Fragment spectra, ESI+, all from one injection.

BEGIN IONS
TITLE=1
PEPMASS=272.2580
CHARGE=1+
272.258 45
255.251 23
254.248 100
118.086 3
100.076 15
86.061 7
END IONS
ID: C16H34NO2+; most likely C16H33NO2 as [M+H]+. No structure assigned. Observed at 292 s.
Chance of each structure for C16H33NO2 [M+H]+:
- 0.11 CCCCCCCCCCCCN1CCOC(O)C1 (in silico)
- 0.89 not listed
Annotated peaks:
- 272.258: precursor
- 254.248: C16H32NO+ (loss of H2O)
- 100.076: C5H10NO+
- 86.061: C4H8NO+

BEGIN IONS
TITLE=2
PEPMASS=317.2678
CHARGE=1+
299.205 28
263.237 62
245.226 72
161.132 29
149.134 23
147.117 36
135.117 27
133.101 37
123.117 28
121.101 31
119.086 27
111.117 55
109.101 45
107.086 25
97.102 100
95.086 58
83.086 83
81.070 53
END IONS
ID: C18H37O4+; most likely C18H36O4 as [M+H]+. No structure assigned. Class: Fatty Acyls. Observed at 309 s.
Annotated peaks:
- 263.237: C18H31O+ (loss of 3 H2O)
- 245.226: C18H29+ (loss of H8O4)
- 161.132: C12H17+
- 147.117: C11H15+
- 135.117: C10H15+
- 123.117: C9H15+
- 121.101: C9H13+
- 119.086: C9H11+
- 111.117: C8H15+
- 109.101: C8H13+
- 107.086: C8H11+
- 97.102: C7H13+
- 95.086: C7H11+
- 83.086: C6H11+
- 81.070: C6H9+

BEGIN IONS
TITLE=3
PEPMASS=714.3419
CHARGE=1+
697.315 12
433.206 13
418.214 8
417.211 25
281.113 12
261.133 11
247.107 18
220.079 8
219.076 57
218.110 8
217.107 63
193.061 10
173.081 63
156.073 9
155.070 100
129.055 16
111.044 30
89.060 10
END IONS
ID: Best formula C38H44FN7O6 as [M+H]+; not identified further. Observed at 314 s.
Annotated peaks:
- 697.315: C38H42FN6O6+ (loss of NH3)
- 247.107: C13H15N2O3+
- 219.076: C11H11N2O3+
- 193.061: C9H9N2O3+
- 173.081: C8H13O4+
- 129.055: C6H9O3+
- 111.044: C6H7O2+

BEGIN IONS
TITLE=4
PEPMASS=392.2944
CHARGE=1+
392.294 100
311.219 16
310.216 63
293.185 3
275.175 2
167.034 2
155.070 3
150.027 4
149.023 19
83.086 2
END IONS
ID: No annotation. Observed at 314 s.

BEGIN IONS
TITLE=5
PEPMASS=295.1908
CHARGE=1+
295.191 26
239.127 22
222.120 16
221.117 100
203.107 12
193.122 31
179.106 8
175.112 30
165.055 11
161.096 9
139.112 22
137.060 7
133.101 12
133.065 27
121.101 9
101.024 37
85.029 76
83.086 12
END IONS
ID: The ion is C17H27O4+. Observed at 317 s.
Annotated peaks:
- 295.191: precursor
- 239.127: C13H19O4+ (loss of C4H8)
- 221.117: C13H17O3+ (loss of C4H10O)
- 193.122: C12H17O2+
- 179.106: C11H15O2+
- 175.112: C12H15O+
- 165.055: C9H9O3+
- 161.096: C11H13O+
- 139.112: C9H15O+
- 137.060: C8H9O2+
- 133.065: C9H9O+
- 121.101: C9H13+
- 101.024: C4H5O3+
- 85.029: C4H5O2+
- 83.086: C6H11+

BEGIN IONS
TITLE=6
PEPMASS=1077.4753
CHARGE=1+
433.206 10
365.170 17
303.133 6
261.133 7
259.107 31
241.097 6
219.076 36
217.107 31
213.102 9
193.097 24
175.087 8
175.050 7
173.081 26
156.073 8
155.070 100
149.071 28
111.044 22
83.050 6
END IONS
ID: No annotation. Observed at 325 s.

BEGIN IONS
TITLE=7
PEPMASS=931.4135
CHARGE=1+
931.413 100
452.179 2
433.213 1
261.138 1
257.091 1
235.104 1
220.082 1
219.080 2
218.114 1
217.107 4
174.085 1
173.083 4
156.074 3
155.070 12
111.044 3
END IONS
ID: No confident match or formula. Observed at 331 s.

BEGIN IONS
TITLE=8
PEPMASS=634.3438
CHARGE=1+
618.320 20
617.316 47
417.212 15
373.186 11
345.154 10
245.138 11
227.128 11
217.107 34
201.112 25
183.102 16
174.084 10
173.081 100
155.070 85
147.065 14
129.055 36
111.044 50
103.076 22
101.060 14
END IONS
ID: C30H52NO13+ fits the precursor and fragments; [M+NH4]+ of C30H48O13. Structure not assigned. Observed at 345 s.
Annotated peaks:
- 617.316: C30H49O13+ (loss of NH3)
- 417.212: C20H33O9+
- 373.186: C18H29O8+
- 345.154: C16H25O8+
- 245.138: C12H21O5+
- 227.128: C12H19O4+
- 217.107: C10H17O5+
- 201.112: C10H17O4+
- 183.102: C10H15O3+
- 173.081: C8H13O4+
- 147.065: C6H11O4+
- 129.055: C6H9O3+
- 111.044: C6H7O2+
- 103.076: C5H11O2+
- 101.060: C5H9O2+

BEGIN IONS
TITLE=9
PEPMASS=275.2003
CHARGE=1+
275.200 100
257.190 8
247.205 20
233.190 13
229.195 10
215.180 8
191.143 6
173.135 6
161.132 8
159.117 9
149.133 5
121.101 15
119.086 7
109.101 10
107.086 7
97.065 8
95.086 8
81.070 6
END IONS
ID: The ion is C18H27O2+. Observed at 345 s.
Annotated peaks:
- 275.200: precursor
- 257.190: C18H25O+ (loss of H2O)
- 247.205: C17H27O+ (loss of CO)
- 233.190: C16H25O+ (loss of C2H2O)
- 229.195: C17H25+ (loss of CH2O2)
- 215.180: C16H23+ (loss of C2H4O2)
- 191.143: C13H19O+ (loss of C5H8O)
- 161.132: C12H17+
- 159.117: C12H15+
- 149.133: C11H17+
- 121.101: C9H13+
- 119.086: C9H11+
- 109.101: C8H13+
- 107.086: C8H11+
- 97.065: C6H9O+
- 95.086: C7H11+
- 81.070: C6H9+

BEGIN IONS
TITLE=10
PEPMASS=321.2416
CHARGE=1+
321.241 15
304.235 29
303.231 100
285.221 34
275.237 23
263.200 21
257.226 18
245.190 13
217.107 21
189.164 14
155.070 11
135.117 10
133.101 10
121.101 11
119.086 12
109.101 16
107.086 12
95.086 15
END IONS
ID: C20H33O3+; most likely C20H32O3 as [M+H]+. No structure assigned. Observed at 378 s.
Chance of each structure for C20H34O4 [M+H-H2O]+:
- 0.12 aphidicolin, CC1(CO)C(O)CCC2(C)C1CCC1CC3CC12CCC3(O)CO
- 0.88 not listed
Annotated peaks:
- 321.241: precursor
- 303.231: C20H31O2+ (loss of H2O)
- 285.221: C20H29O+ (loss of 2 H2O)
- 275.237: C19H31O+ (loss of CH2O2)
- 263.200: C17H27O2+ (loss of C3H6O)
- 257.226: C19H29+ (loss of CH2O2 + H2O)
- 245.190: C17H25O+ (loss of C3H8O2)
- 189.164: C14H21+
- 135.117: C10H15+
- 121.101: C9H13+
- 119.086: C9H11+
- 109.101: C8H13+
- 107.086: C8H11+
- 95.086: C7H11+

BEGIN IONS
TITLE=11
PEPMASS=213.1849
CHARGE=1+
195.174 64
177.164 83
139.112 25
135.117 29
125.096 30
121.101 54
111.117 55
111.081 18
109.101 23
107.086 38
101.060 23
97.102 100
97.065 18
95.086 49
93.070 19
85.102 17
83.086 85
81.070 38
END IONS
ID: Putatively delta-Tridecalactone (C13H24O2, [M+H]+): CCCCCCCCC1CCCC(=O)O1 Isomers are not excluded. (Lactones). Observed at 381 s.
Annotated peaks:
- 195.174: C13H23O+ (loss of H2O)
- 177.164: C13H21+ (loss of 2 H2O)
- 139.112: C9H15O+ (loss of C4H10O)
- 135.117: C10H15+ (loss of C3H10O2)
- 125.096: C8H13O+ (loss of C5H12O)
- 111.117: C8H15+
- 109.101: C8H13+
- 107.086: C8H11+
- 101.060: C5H9O2+ (*C1CCCC(=O)O1)
- 97.102: C7H13+
- 95.086: C7H11+
- 93.070: C7H9+
- 85.102: C6H13+ (*CCCCCC)
- 83.086: C6H11+
- 81.070: C6H9+

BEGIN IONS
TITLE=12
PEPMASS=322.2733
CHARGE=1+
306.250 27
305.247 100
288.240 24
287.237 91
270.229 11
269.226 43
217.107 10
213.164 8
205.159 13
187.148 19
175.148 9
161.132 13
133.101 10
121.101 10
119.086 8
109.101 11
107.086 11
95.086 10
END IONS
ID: C20H36NO2+; most likely C20H32O2 as [M+NH4]+. No structure assigned. Observed at 396 s.
Annotated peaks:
- 305.247: C20H33O2+ (loss of NH3)
- 287.237: C20H31O+ (loss of H2O + NH3)
- 269.226: C20H29+ (loss of 2 H2O + NH3)
- 205.159: C14H21O+
- 175.148: C13H19+
- 161.132: C12H17+
- 121.101: C9H13+
- 119.086: C9H11+
- 109.101: C8H13+
- 107.086: C8H11+
- 95.086: C7H11+

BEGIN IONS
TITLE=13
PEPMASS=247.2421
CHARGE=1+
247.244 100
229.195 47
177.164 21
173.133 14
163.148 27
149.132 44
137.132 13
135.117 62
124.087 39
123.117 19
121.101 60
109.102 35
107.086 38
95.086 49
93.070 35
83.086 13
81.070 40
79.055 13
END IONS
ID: The ion is C18H31+. Observed at 411 s.
Annotated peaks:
- 247.244: precursor
- 177.164: C13H21+ (loss of C5H10)
- 163.148: C12H19+ (loss of C6H12)
- 149.132: C11H17+ (loss of C7H14)
- 137.132: C10H17+
- 135.117: C10H15+
- 123.117: C9H15+
- 121.101: C9H13+
- 109.102: C8H13+
- 107.086: C8H11+
- 95.086: C7H11+
- 93.070: C7H9+
- 83.086: C6H11+
- 81.070: C6H9+
- 79.055: C6H7+

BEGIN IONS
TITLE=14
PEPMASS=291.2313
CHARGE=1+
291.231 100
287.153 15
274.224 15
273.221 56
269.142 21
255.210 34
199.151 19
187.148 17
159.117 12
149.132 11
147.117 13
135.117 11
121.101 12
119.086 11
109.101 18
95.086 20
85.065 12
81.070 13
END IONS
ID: The ion is C19H31O2+. Observed at 412 s.
Annotated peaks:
- 291.231: precursor
- 273.221: C19H29O+ (loss of H2O)
- 255.210: C19H27+ (loss of 2 H2O)
- 187.148: C14H19+
- 159.117: C12H15+
- 149.132: C11H17+
- 147.117: C11H15+
- 135.117: C10H15+
- 121.101: C9H13+
- 119.086: C9H11+
- 109.101: C8H13+
- 95.086: C7H11+
- 85.065: C5H9O+
- 81.070: C6H9+

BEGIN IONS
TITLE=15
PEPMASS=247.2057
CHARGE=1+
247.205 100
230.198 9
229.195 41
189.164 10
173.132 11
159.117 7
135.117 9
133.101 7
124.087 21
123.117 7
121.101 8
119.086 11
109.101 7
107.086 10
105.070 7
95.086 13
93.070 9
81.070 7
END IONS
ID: The ion is C17H27O+. May be an in-source fragment. Observed at 427 s.
Annotated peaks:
- 247.205: precursor
- 229.195: C17H25+ (loss of H2O)
- 189.164: C14H21+ (loss of C3H6O)
- 173.132: C13H17+ (loss of C4H10O)
- 159.117: C12H15+ (loss of C5H12O)
- 135.117: C10H15+
- 123.117: C9H15+
- 121.101: C9H13+
- 119.086: C9H11+
- 109.101: C8H13+
- 107.086: C8H11+
- 105.070: C8H9+
- 95.086: C7H11+
- 93.070: C7H9+
- 81.070: C6H9+

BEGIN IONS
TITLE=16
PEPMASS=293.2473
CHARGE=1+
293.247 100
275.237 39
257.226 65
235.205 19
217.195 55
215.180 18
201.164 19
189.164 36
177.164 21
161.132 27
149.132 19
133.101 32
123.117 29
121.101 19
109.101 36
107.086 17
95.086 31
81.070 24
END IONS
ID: C19H33O2+; most likely C19H32O2 as [M+H]+. No structure assigned. Observed at 442 s.
Chance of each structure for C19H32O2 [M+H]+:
- 0.08 Androstane-3,17-diol, CC12CCC3C(CCC4CC(O)CCC43C)C1CCC2O
- 0.08 CC12CCC(O)CC1CC1C2CCC2(C)C1CCC2(C)O
- 0.06 CC12CCC3C(CCC4CC(O)CCC43C)C1CC(O)C2
- 0.03 CC(=O)CC1(C)CCC2C(CCC3CC(O)CCC32C)C1
- 0.75 not listed
Annotated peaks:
- 293.247: precursor
- 275.237: C19H31O+ (loss of H2O)
- 257.226: C19H29+ (loss of 2 H2O)
- 235.205: C16H27O+ (loss of C3H6O)
- 217.195: C16H25+ (loss of C3H8O2)
- 215.180: C16H23+ (loss of C3H10O2)
- 189.164: C14H21+
- 177.164: C13H21+
- 161.132: C12H17+
- 149.132: C11H17+
- 123.117: C9H15+
- 121.101: C9H13+
- 109.101: C8H13+
- 107.086: C8H11+
- 95.086: C7H11+
- 81.070: C6H9+

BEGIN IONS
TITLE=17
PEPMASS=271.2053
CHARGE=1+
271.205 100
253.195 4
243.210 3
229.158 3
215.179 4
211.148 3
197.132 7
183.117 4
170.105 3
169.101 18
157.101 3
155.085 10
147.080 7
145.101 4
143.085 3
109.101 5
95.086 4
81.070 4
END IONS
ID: Precursor ion composition C19H27O+; no structure assigned. Observed at 456 s.
Annotated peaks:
- 271.205: precursor
- 253.195: C19H25+ (loss of H2O)
- 243.210: C18H27+ (loss of CO)
- 229.158: C16H21O+ (loss of C3H6)
- 215.179: C16H23+ (loss of C3H4O)
- 211.148: C16H19+ (loss of C3H8O)
- 197.132: C15H17+ (loss of C4H10O)
- 183.117: C14H15+ (loss of C5H12O)
- 169.101: C13H13+
- 157.101: C12H13+
- 155.085: C12H11+
- 147.080: C10H11O+
- 145.101: C11H13+
- 143.085: C11H11+
- 109.101: C8H13+
- 95.086: C7H11+
- 81.070: C6H9+

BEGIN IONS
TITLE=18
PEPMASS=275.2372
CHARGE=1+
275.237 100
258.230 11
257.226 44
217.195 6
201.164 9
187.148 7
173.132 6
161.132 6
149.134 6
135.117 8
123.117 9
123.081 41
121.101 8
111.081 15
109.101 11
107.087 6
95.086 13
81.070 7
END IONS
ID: C19H31O+; most likely C19H30O as [M+H]+. No structure assigned. Observed at 492 s.
Chance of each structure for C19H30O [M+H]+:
- 0.11 CC1(C)CCCC2(C)C1CCC1CC3CC12CCC3=O
- 0.04 CC1=CC(=O)C2CCC3C(C)(C)CCCC3(C)C2CC1
- 0.85 not listed
Annotated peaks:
- 275.237: precursor
- 257.226: C19H29+ (loss of H2O)
- 217.195: C16H25+ (loss of C3H6O)
- 201.164: C15H21+ (loss of C4H10O)
- 187.148: C14H19+ (loss of C5H12O)
- 173.132: C13H17+
- 161.132: C12H17+
- 135.117: C10H15+
- 123.117: C9H15+
- 123.081: C8H11O+
- 121.101: C9H13+
- 111.081: C7H11O+
- 109.101: C8H13+
- 95.086: C7H11+
- 81.070: C6H9+

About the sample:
Source: Homo sapiens
Mass spectrometer: Q Exactive
Study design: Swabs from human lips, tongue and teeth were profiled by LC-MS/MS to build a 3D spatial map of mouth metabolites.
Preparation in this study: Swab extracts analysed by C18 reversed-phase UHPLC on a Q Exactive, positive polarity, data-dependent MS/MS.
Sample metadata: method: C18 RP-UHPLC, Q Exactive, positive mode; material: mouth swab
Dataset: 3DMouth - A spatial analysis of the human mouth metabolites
Tags: Human, Swab, Mouth, Teeth
